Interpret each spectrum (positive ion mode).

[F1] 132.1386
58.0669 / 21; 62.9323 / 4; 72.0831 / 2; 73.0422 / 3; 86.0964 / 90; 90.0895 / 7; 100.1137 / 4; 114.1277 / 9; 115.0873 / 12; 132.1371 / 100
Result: Likely formula C7H17NO ([M+H]+, ion C7H18NO+). Class: Organonitrogen compounds. Confidence 0.92. Retention time: 404 s.
Peaks:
- 132.1371: C7H18NO+ (precursor)
- 114.1277: C7H16N+
- 86.0964: C5H12N+

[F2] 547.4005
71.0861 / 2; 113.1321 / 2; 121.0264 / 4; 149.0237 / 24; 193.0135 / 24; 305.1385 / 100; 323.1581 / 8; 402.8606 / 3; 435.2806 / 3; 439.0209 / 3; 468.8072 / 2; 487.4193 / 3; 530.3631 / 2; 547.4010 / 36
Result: Likely formula C33H54O6 ([M+H]+, ion C33H55O6+). Class: Benzene and substituted derivatives. Confidence 0.95. Retention time: 411 s.
Peaks:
- 547.4010: C33H55O6+ (precursor)
- 305.1385: C17H21O5+
- 193.0135: C9H5O5+
- 149.0237: C8H5O3+
Ranked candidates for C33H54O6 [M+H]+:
- 0.18 trioctyl benzene-1,2,4-tricarboxylate, CCCCCCCCOC(=O)c1ccc(C(=O)OCCCCCCCC)c(C(=O)OCCCCCCCC)c1
- 0.15 Tris(2-ethylhexyl)trimellitate, CCCCC(CC)COC(=O)c1ccc(C(=O)OCC(CC)CCCC)c(C(=O)OCC(CC)CCCC)c1
- 0.06 tris(6-methylheptyl) benzene-1,2,4-tricarboxylate, CC(C)CCCCCOC(=O)c1ccc(C(=O)OCCCCCC(C)C)c(C(=O)OCCCCCC(C)C)c1
- 0.61 none of these

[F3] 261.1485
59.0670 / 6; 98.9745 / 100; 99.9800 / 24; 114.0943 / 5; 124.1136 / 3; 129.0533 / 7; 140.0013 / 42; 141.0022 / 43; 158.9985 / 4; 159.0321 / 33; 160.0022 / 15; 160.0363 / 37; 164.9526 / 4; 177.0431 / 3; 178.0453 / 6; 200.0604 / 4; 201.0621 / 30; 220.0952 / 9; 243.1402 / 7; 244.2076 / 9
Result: Not annotated. Retention time: 414 s.

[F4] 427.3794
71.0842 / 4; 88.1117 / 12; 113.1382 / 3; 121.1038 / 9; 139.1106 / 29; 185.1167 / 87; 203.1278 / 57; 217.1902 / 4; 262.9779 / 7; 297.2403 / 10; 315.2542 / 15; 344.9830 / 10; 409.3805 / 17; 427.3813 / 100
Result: Likely formula C26H50O4 ([M+H]+, ion C26H51O4+). Class: Fatty Acyls. Confidence 0.97. Retention time: 417 s.
Peaks:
- 427.3813: C26H51O4+ (precursor)
- 315.2542: C18H35O4+
- 297.2403: C18H33O3+
- 203.1278: C10H19O4+
- 185.1167: C10H17O3+
- 139.1106: C9H15O+
- 71.0842: C5H11+
Ranked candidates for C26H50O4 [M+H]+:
- 0.30 Dioctyl sebacate, CCCCCCCCOC(=O)CCCCCCCCC(=O)OCCCCCCCC
- 0.14 bis (2ethylhexyl) sebacate, CCCCC(CC)COC(=O)CCCCCCCCC(=O)OCC(CC)CCCC
- 0.04 bis(6-methylheptyl) decanedioate, CC(C)CCCCCOC(=O)CCCCCCCCC(=O)OCCCCCC(C)C
- 0.52 none of these

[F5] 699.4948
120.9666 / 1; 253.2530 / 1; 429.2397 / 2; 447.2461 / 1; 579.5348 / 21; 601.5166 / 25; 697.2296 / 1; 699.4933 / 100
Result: Likely formula C37H73O8P ([M+Na]+, ion C37H73NaO8P+). Class: Glycerophospholipids. Confidence 0.99. Retention time: 418 s.
Peaks:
- 699.4933: C37H73NaO8P+ (precursor)
- 601.5166: C37H70NaO4+
- 579.5348: C35H72NaO4+
- 429.2397: C20H39NaO6P+

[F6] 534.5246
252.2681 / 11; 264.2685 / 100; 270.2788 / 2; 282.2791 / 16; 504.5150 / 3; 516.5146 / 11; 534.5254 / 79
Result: Composition C35H68NO2+; not identified further. Class: Sphingolipids. Confidence 1.00. Retention time: 425 s.
Peaks:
- 534.5254: C35H68NO2+ (precursor)
- 516.5146: C35H66NO+
- 282.2791: C18H36NO+
- 264.2685: C18H34N+
- 252.2681: C17H34N+

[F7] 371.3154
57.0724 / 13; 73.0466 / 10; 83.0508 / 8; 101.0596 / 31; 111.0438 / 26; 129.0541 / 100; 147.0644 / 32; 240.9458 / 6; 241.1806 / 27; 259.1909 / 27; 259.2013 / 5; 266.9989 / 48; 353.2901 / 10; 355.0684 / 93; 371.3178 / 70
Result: Likely formula C22H42O4 ([M+H]+, ion C22H43O4+). Class: Fatty Acyls. Confidence 0.96. Retention time: 427 s.
Peaks:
- 371.3178: C22H43O4+ (precursor)
- 259.1909: C14H27O4+
- 241.1806: C14H25O3+
- 147.0644: C6H11O4+
- 129.0541: C6H9O3+
- 111.0438: C6H7O2+
- 101.0596: C5H9O2+
Ranked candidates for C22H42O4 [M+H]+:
- 0.30 Di(2-ethylhexyl) adipate, CCCCC(CC)COC(=O)CCCCC(=O)OCC(CC)CCCC
- 0.03 Dioctyl adipate, CCCCCCCCOC(=O)CCCCC(=O)OCCCCCCCC
- 0.67 none of these

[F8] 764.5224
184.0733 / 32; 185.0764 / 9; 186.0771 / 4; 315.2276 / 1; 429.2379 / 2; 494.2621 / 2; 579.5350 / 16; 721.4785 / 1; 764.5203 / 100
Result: Precursor ion composition C43H75NO8P+; no structure assigned. Retention time: 439 s.
Peaks:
- 764.5203: C43H75NO8P+ (precursor)
- 721.4785: C41H70O8P+
- 579.5350: C37H71O4+
- 494.2621: C26H41NO6P+
- 429.2379: C22H38O6P+
- 184.0733: C5H15NO4P+

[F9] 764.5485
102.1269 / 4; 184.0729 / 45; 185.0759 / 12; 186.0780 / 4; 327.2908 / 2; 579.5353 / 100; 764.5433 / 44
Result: PS 34:0, C40H78NO10P, [M+H]+; phosphatidylserine by its class-specific fragments. Only the total of carbons and double bonds is known. Retention time: 470 s.
Peaks:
- 764.5433: C40H79NO10P+ (precursor)
- 579.5353: C37H71O4+

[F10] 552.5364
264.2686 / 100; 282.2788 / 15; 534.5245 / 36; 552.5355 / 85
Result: Likely formula C35H69NO3 ([M+H]+, ion C35H70NO3+). Class: Sphingolipids. Confidence 1.00. Retention time: 472 s.
Peaks:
- 552.5355: C35H70NO3+ (precursor)
- 534.5245: C35H68NO2+
- 282.2788: C18H36NO+
- 264.2686: C18H34N+

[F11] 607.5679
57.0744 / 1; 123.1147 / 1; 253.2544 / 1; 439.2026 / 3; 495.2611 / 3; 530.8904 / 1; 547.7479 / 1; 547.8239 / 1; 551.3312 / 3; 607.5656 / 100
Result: Unknown. Retention time: 477 s.

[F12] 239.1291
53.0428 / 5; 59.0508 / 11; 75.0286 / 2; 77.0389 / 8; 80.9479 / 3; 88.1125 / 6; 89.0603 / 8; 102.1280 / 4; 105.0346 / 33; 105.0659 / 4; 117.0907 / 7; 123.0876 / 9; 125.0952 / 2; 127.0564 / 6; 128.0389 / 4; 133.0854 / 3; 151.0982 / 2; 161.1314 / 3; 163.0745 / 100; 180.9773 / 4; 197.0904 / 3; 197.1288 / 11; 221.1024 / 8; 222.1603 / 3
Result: Likely formula C13H18O4 ([M+H]+, ion C13H19O4+). Class: Benzene and substituted derivatives. Confidence 0.93. Retention time: 480 s.
Peaks:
- 163.0745: C10H11O2+
- 117.0907: C6H13O2+
- 105.0346: C7H5O+
- 89.0603: C4H9O2+
- 77.0389: C6H5+
Ranked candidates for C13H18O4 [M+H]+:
- 0.09 1-(2-hydroxypropoxy)propan-2-yl benzoate, CC(O)COCC(C)OC(=O)c1ccccc1
- 0.05 1-(1-hydroxypropan-2-yloxy)propan-2-yl benzoate, CC(CO)OCC(C)OC(=O)c1ccccc1
- 0.03 2-(2-hydroxypropoxy)propyl benzoate, CC(O)COC(C)COC(=O)c1ccccc1
- 0.03 3-(3-hydroxypropoxy)propyl benzoate, O=C(OCCCOCCCO)c1ccccc1
- 0.80 none of these

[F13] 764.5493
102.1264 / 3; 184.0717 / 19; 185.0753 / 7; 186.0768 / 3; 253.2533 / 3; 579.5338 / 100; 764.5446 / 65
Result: Lipid: PS 34:0 (C40H78NO10P, [M+H]+). Retention time: 496 s.
Peaks:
- 764.5446: C40H79NO10P+ (precursor)
- 579.5338: C37H71O4+

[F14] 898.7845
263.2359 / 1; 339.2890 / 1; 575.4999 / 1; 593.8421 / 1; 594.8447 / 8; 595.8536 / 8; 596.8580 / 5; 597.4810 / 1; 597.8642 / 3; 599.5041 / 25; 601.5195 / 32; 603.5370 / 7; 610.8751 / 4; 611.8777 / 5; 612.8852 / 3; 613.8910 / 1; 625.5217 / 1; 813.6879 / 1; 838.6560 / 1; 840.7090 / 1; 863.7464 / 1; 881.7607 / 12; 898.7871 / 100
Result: triacylglycerol; TG 54:5; C57H100O6; [M+NH4]+. Only the total of carbons and double bonds is known. Retention time: 617 s.
Peaks:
- 898.7871: C57H104NO6+ (precursor)
- 881.7607: C57H101O6+
- 625.5217: C41H69O4+
- 603.5370: C39H71O4+
- 601.5195: C39H69O4+
- 599.5041: C39H67O4+

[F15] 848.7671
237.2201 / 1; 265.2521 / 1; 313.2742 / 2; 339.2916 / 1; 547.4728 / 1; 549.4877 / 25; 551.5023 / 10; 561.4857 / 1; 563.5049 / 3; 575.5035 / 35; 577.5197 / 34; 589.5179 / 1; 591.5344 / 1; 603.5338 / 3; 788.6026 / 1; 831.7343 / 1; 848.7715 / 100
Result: Best ion formula, uncertain: C53H102NO6+. Retention time: 625 s.
Peaks:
- 848.7715: C53H102NO6+ (precursor)
- 603.5338: C39H71O4+
- 577.5197: C37H69O4+
- 575.5035: C37H67O4+
- 563.5049: C36H67O4+
- 551.5023: C35H67O4+
- 549.4877: C35H65O4+
- 313.2742: C19H37O3+

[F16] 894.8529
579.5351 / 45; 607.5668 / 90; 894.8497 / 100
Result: Likely formula C56H108O6 ([M+NH4]+, ion C56H112NO6+). Class: Glycerolipids. Confidence 0.99. Retention time: 665 s.
Peaks:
- 894.8497: C56H112NO6+ (precursor)
- 607.5668: C39H75O4+
- 579.5351: C37H71O4+

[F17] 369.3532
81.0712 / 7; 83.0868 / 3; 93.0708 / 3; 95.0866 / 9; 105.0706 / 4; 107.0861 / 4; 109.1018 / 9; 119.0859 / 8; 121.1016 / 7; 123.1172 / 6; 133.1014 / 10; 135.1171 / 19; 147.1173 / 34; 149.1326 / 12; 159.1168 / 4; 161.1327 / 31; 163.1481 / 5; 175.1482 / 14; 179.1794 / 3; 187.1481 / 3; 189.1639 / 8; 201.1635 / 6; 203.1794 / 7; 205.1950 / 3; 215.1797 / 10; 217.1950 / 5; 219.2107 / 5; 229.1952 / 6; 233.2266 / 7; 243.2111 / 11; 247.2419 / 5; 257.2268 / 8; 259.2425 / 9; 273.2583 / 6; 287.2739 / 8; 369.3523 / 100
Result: Composition C27H45+; not identified further. Class: Steroids and steroid derivatives. Confidence 1.00. Retention time: 669 s.
Peaks:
- 369.3523: C27H45+ (precursor)
- 287.2739: C21H35+
- 273.2583: C20H33+
- 259.2425: C19H31+
- 257.2268: C19H29+
- 247.2419: C18H31+
- 243.2111: C18H27+
- 233.2266: C17H29+
- 229.1952: C17H25+
- 219.2107: C16H27+
- 217.1950: C16H25+
- 215.1797: C16H23+
- 205.1950: C15H25+
- 203.1794: C15H23+
- 201.1635: C15H21+
- 189.1639: C14H21+
- 187.1481: C14H19+
- 179.1794: C13H23+
- 175.1482: C13H19+
- 163.1481: C12H19+
- 161.1327: C12H17+
- 159.1168: C12H15+
- 149.1326: C11H17+
- 147.1173: C11H15+
- 135.1171: C10H15+
- 133.1014: C10H13+
- 123.1172: C9H15+
- 121.1016: C9H13+
- 119.0859: C9H11+
- 109.1018: C8H13+
- 107.0861: C8H11+
- 105.0706: C8H9+
- 95.0866: C7H11+
- 93.0708: C7H9+
- 83.0868: C6H11+
- 81.0712: C6H9+

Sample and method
Run type: standard
Material: lipid standards
Dataset: Metabolomics Workbench ST000686 - GNPS - Lipodomics and Gestational bisphenol A (BPA) exposure
